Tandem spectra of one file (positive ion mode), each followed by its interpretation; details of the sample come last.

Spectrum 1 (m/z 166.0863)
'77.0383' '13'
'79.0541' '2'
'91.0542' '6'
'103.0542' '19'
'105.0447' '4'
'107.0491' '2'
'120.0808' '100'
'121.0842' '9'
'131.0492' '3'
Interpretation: [M+H]+, C9H11NO2, NC(Cc1ccccc1)C(=O)O, Phenylalanine [level 2]. Belongs to Organic acids and derivatives > Carboxylic acids and derivatives. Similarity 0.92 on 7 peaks. Retention time: 3.1 min.
Peak formulas, by exact mass: 120.0808 = C8H10N+ phenylalanine immonium; 107.0491 = C7H7O+; 103.0542 = C8H7+; 91.0542 = C7H7+ benzyl/tropylium; 79.0541 = C6H7+ (piece *c1ccccc1); 77.0383 = C6H5+ phenyl

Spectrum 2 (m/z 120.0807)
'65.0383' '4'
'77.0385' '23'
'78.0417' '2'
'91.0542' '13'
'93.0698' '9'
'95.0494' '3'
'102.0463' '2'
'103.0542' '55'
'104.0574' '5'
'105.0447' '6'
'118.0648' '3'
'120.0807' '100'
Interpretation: Composition C8H10N+; not identified further. May be an in-source fragment. Retention time: 3.1 min.
Peak formulas, by exact mass: 120.0807 = precursor; 103.0542 = C8H7+; 93.0698 = C7H9+; 91.0542 = C7H7+; 77.0385 = C6H5+; 65.0383 = C5H5+

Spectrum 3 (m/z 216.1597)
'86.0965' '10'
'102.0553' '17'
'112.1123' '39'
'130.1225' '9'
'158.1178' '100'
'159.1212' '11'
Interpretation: Likely formula C11H21NO3 ([M+H]+, ion C11H22NO3+). Class: Carboxylic acids and derivatives. Retention time: 5.5 min.
Peak formulas, by exact mass: 158.1178 = C8H16NO2+; 130.1225 = C7H16NO+; 112.1123 = C7H14N+; 102.0553 = C4H8NO2+; 86.0965 = C5H12N+
Ranked candidates for C11H21NO3 [M+H]+: CCC(C)C(NC(C)CC(C)=O)C(=O)O: 38%; CC(=O)CC(C)NC(CC(C)C)C(=O)O: 3%; not listed: 59%

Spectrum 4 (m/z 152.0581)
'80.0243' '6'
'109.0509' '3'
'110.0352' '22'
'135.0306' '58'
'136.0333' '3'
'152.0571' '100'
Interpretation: Composition C5H6N5O+; not identified further. Class: Imidazopyrimidines. Retention time: 5.2 min.
Peak formulas, by exact mass: 152.0571 = precursor; 135.0306 = C5H3N4O+; 110.0352 = C4H4N3O+; 109.0509 = C4H5N4+; 80.0243 = C3H2N3+

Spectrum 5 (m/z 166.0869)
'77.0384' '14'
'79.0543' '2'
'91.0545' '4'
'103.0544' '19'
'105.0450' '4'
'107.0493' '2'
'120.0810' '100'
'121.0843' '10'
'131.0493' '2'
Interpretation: Phenylalanine, NC(Cc1ccccc1)C(=O)O; C9H11NO2, [M+H]+. No standard was run. Class: Carboxylic acids and derivatives. Retention time: 3.2 min.
Peak formulas, by exact mass: 120.0810 = C8H10N+ phenylalanine immonium; 103.0544 = C8H7+; 91.0545 = C7H7+ benzyl/tropylium; 77.0384 = C6H5+ phenyl
Ranked candidates for C9H11NO2 [M+H]+: Phenylalanine, NC(Cc1ccccc1)C(=O)O: 94%; not listed: 6%

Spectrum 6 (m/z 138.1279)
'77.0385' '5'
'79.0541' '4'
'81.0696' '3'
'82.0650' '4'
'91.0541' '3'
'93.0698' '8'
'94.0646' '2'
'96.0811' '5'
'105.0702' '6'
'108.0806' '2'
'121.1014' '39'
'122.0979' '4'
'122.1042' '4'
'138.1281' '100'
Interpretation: Composition C9H16N+; not identified further. Retention time: 5.5 min.
Peak formulas, by exact mass: 138.1281 = precursor; 121.1014 = C9H13+; 108.0806 = C7H10N+; 96.0811 = C6H10N+; 94.0646 = C6H8N+; 93.0698 = C7H9+; 82.0650 = C5H8N+; 81.0696 = C6H9+; 79.0541 = C6H7+

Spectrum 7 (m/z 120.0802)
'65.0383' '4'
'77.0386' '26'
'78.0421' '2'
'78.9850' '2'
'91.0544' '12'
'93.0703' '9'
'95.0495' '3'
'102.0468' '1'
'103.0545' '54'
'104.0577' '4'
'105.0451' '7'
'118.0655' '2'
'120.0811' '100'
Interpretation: Composition C8H10N+; not identified further. Retention time: 3.3 min.
Peak formulas, by exact mass: 120.0811 = precursor; 103.0545 = C8H7+; 93.0703 = C7H9+; 91.0544 = C7H7+; 77.0386 = C6H5+; 65.0383 = C5H5+

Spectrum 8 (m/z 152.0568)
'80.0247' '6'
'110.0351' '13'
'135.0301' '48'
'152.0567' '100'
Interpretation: Composition C5H6N5O+; not identified further. Retention time: 4.8 min.
Peak formulas, by exact mass: 152.0567 = precursor; 135.0301 = C5H3N4O+; 110.0351 = C4H4N3O+; 80.0247 = C3H2N3+

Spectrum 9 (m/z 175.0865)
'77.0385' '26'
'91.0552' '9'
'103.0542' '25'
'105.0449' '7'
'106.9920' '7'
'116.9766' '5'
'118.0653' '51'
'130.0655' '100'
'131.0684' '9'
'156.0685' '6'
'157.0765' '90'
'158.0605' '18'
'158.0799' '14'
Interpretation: Likely formula C10H10N2O ([M+H]+, ion C10H11N2O+). Retention time: 5.4 min.
Peak formulas, by exact mass: 158.0605 = C10H8NO+; 157.0765 = C10H9N2+; 130.0655 = C9H8N+; 118.0653 = C8H8N+; 105.0449 = C6H5N2+; 103.0542 = C8H7+; 91.0552 = C7H7+; 77.0385 = C6H5+
Ranked candidates for C10H10N2O [M+H]+: 2-amino-1-(1H-indol-3-yl)ethanone, NCC(=O)c1c[nH]c2ccccc12: 18%; not listed: 82%

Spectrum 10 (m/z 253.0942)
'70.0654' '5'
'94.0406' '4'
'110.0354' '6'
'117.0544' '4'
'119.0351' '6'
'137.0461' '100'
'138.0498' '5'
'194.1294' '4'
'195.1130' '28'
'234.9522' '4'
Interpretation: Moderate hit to Deoxyinosine, OCC1OC(n2cnc3c(O)ncnc32)CC1O; C10H12N4O4 as [M+H]+. The formula is firmer than the structure. Class: Nucleosides, nucleotides, and analogues > Purine nucleosides. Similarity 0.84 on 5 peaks. Retention time: 3.6 min.
Peak formulas, by exact mass: 137.0461 = C5H5N4O+; 117.0544 = C5H9O3+; 110.0354 = C4H4N3O+; 94.0406 = C4H4N3+

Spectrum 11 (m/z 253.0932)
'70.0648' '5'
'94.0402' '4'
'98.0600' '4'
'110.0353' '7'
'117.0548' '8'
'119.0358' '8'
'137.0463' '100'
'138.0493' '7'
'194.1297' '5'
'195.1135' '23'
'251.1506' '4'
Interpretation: Formula C10H12N4O4, ion [M+H]+. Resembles Deoxyinosine (C1(O)CC(n2cnc3c(O)ncnc32)OC1CO) but not peak for peak; possibly an isomer. Belongs to Purine nucleosides. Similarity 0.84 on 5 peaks. Retention time: 3.6 min.
Peak formulas, by exact mass: 137.0463 = C5H5N4O+; 119.0358 = C5H3N4+; 117.0548 = C5H9O3+; 110.0353 = C4H4N3O+; 94.0402 = C4H4N3+

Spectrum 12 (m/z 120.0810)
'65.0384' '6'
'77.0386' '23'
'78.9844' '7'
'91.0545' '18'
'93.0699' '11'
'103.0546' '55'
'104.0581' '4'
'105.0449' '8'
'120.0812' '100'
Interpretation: Composition C8H10N+; not identified further. Retention time: 3.1 min.
Peak formulas, by exact mass: 120.0812 = precursor; 103.0546 = C8H7+; 93.0699 = C7H9+; 91.0545 = C7H7+; 77.0386 = C6H5+; 65.0384 = C5H5+

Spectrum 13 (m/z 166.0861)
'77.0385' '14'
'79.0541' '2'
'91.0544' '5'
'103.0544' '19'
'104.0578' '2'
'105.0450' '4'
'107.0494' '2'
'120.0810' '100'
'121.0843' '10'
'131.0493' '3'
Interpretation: [M+H]+ of Phenylalanine (C9H11NO2); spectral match. NC(Cc1ccccc1)C(=O)O. (Organic acids and derivatives > Carboxylic acids and derivatives). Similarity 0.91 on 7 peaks. Retention time: 3.2 min.
Peak formulas, by exact mass: 120.0810 = C8H10N+ phenylalanine immonium; 107.0494 = C7H7O+; 103.0544 = C8H7+; 91.0544 = C7H7+ benzyl/tropylium; 79.0541 = C6H7+ (piece *c1ccccc1); 77.0385 = C6H5+ phenyl

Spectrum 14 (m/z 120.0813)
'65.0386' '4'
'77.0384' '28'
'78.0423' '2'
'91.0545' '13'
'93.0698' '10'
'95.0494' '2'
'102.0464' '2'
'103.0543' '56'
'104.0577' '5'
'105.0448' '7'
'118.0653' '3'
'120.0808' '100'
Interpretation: Composition C8H10N+; not identified further. Retention time: 3.2 min.
Peak formulas, by exact mass: 120.0808 = precursor; 103.0543 = C8H7+; 93.0698 = C7H9+; 91.0545 = C7H7+; 77.0384 = C6H5+; 65.0386 = C5H5+

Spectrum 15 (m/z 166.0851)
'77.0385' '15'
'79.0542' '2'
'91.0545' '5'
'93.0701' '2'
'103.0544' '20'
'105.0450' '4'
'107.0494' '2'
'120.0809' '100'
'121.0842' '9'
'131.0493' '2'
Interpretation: Phenylalanine, NC(Cc1ccccc1)C(=O)O; C9H11NO2, [M+H]+. No standard was run. Class: Carboxylic acids and derivatives. Retention time: 3.3 min.
Peak formulas, by exact mass: 120.0809 = C8H10N+ phenylalanine immonium; 103.0544 = C8H7+; 91.0545 = C7H7+ benzyl/tropylium; 77.0385 = C6H5+ phenyl
Ranked candidates for C9H11NO2 [M+H]+: Phenylalanine, NC(Cc1ccccc1)C(=O)O: 94%; not listed: 6%

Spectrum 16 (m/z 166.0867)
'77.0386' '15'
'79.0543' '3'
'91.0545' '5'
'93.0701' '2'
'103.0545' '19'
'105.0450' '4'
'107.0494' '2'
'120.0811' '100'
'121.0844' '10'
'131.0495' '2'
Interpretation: Phenylalanine, C9H11NO2, [M+H]+, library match (level 2). SMILES NC(Cc1ccccc1)C(=O)O. Compound class: Organic acids and derivatives / Carboxylic acids and derivatives. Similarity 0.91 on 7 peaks. Retention time: 3.2 min.
Peak formulas, by exact mass: 120.0811 = C8H10N+ phenylalanine immonium; 107.0494 = C7H7O+; 103.0545 = C8H7+; 93.0701 = C7H9+ (piece *Cc1ccccc1); 91.0545 = C7H7+ benzyl/tropylium; 79.0543 = C6H7+ (piece *c1ccccc1); 77.0386 = C6H5+ phenyl

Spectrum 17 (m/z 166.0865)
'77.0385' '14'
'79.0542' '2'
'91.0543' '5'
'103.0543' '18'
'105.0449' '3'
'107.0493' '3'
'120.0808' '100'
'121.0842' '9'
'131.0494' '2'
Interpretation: Level 2: Phenylalanine | C9H11NO2 | [M+H]+ | NC(Cc1ccccc1)C(=O)O. Class: Organic acids and derivatives > Carboxylic acids and derivatives. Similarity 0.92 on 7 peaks. Retention time: 3.1 min.
Peak formulas, by exact mass: 120.0808 = C8H10N+ phenylalanine immonium; 107.0493 = C7H7O+; 103.0543 = C8H7+; 91.0543 = C7H7+ benzyl/tropylium; 79.0542 = C6H7+ (piece *c1ccccc1); 77.0385 = C6H5+ phenyl

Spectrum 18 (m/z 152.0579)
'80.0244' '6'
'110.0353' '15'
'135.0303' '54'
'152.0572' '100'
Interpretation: Composition C5H6N5O+; not identified further. Class: Imidazopyrimidines. Retention time: 5.1 min.
Peak formulas, by exact mass: 152.0572 = precursor; 135.0303 = C5H3N4O+; 110.0353 = C4H4N3O+; 80.0244 = C3H2N3+

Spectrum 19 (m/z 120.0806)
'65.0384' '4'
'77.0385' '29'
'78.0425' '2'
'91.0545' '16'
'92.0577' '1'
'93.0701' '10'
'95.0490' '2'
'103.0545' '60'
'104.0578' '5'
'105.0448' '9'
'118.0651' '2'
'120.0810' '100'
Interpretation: Composition C8H10N+; not identified further. May be an in-source fragment. Retention time: 3.2 min.
Peak formulas, by exact mass: 120.0810 = precursor; 103.0545 = C8H7+; 93.0701 = C7H9+; 91.0545 = C7H7+; 77.0385 = C6H5+; 65.0384 = C5H5+

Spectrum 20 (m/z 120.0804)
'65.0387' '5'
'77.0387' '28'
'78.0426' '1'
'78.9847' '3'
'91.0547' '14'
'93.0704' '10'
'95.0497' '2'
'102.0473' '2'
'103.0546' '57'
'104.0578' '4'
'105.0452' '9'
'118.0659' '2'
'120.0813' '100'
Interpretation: Composition C8H10N+; not identified further. Retention time: 3.2 min.
Peak formulas, by exact mass: 120.0813 = precursor; 103.0546 = C8H7+; 93.0704 = C7H9+; 91.0547 = C7H7+; 77.0387 = C6H5+; 65.0387 = C5H5+

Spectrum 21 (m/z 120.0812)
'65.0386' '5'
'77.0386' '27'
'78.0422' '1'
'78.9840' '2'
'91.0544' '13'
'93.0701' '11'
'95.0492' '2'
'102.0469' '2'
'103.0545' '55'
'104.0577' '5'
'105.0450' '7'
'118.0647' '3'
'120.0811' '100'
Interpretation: Composition C8H10N+; not identified further. May be an in-source fragment. Retention time: 3.2 min.
Peak formulas, by exact mass: 120.0811 = precursor; 103.0545 = C8H7+; 93.0701 = C7H9+; 91.0544 = C7H7+; 77.0386 = C6H5+; 65.0386 = C5H5+

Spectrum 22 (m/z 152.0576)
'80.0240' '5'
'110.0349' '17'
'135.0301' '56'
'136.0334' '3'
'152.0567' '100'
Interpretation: Composition C5H6N5O+; not identified further. Class: Imidazopyrimidines. Retention time: 5.2 min.
Peak formulas, by exact mass: 152.0567 = precursor; 135.0301 = C5H3N4O+; 110.0349 = C4H4N3O+; 80.0240 = C3H2N3+

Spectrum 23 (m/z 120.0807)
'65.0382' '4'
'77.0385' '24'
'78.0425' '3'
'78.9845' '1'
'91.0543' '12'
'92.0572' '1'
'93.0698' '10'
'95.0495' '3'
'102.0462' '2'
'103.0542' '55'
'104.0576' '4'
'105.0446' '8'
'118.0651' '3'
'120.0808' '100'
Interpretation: Composition C8H10N+; not identified further. Retention time: 3.1 min.
Peak formulas, by exact mass: 120.0808 = precursor; 103.0542 = C8H7+; 93.0698 = C7H9+; 91.0543 = C7H7+; 77.0385 = C6H5+; 65.0382 = C5H5+

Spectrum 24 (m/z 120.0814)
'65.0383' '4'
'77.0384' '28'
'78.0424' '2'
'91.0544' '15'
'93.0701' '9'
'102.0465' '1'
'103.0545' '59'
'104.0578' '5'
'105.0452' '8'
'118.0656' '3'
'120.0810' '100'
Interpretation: Composition C8H10N+; not identified further. May be an in-source fragment. Retention time: 3.3 min.
Peak formulas, by exact mass: 120.0810 = precursor; 103.0545 = C8H7+; 93.0701 = C7H9+; 91.0544 = C7H7+; 77.0384 = C6H5+; 65.0383 = C5H5+

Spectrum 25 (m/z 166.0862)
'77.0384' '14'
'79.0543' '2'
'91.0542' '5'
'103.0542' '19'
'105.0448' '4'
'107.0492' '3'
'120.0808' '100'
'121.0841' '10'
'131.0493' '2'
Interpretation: Neutral formula C9H11NO2 ([M+H]+); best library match Phenylalanine, SMILES NC(Cc1ccccc1)C(=O)O. Belongs to Organic acids and derivatives > Carboxylic acids and derivatives. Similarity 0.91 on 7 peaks. Retention time: 3.1 min.
Peak formulas, by exact mass: 120.0808 = C8H10N+ phenylalanine immonium; 107.0492 = C7H7O+; 103.0542 = C8H7+; 91.0542 = C7H7+ benzyl/tropylium; 79.0543 = C6H7+ (piece *c1ccccc1); 77.0384 = C6H5+ phenyl

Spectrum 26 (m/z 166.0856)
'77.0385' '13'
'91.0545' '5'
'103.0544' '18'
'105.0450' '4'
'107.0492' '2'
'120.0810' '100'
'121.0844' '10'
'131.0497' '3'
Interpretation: Level 2: Phenylalanine | C9H11NO2 | [M+H]+ | NC(Cc1ccccc1)C(=O)O. Belongs to Organic acids and derivatives > Carboxylic acids and derivatives. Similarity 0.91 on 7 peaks. Retention time: 3.2 min.
Peak formulas, by exact mass: 120.0810 = C8H10N+; 107.0492 = C7H7O+; 103.0544 = C8H7+; 91.0545 = C7H7+; 77.0385 = C6H5+

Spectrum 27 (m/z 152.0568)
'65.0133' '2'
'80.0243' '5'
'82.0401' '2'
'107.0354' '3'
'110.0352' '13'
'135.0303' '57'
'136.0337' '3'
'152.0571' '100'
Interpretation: Composition C5H6N5O+; not identified further. Retention time: 5.2 min.
Peak formulas, by exact mass: 152.0571 = precursor; 135.0303 = C5H3N4O+; 110.0352 = C4H4N3O+; 107.0354 = C4H3N4+; 80.0243 = C3H2N3+

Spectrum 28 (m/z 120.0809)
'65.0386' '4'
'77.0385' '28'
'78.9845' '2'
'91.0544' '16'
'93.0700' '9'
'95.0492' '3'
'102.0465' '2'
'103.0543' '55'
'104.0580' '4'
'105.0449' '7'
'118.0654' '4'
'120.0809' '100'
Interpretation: Composition C8H10N+; not identified further. May be an in-source fragment. Retention time: 3.1 min.
Peak formulas, by exact mass: 120.0809 = precursor; 103.0543 = C8H7+; 93.0700 = C7H9+; 91.0544 = C7H7+; 77.0385 = C6H5+; 65.0386 = C5H5+

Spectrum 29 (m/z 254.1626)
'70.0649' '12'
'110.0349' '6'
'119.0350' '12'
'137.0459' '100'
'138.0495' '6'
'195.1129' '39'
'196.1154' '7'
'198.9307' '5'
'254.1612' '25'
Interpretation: Likely formula C11H19N5O2 ([M+H]+, ion C11H20N5O2+). Class: Carboxylic acids and derivatives. Retention time: 3.5 min.
Peak formulas, by exact mass: 254.1612 = precursor; 195.1129 = C10H15N2O2+; 137.0459 = C5H5N4O+; 119.0350 = C5H3N4+; 110.0349 = C4H4N3O+; 70.0649 = C4H8N+
Ranked candidates for C11H19N5O2 [M+H]+: Verpacamide A, NC(N)=NCCCC1NC(=O)C2CCCN2C1=O: 51%; not listed: 49%

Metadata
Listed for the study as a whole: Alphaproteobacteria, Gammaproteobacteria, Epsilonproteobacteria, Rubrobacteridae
Mass spectrometer: maXis
Study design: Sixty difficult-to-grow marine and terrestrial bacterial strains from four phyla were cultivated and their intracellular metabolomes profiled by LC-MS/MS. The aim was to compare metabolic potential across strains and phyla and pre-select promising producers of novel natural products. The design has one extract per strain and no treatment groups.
Sample: method: C18 reversed phase, positive ESI, maXis QToF; material: bacterial cells; extract: acetone extract of biomass
Dataset: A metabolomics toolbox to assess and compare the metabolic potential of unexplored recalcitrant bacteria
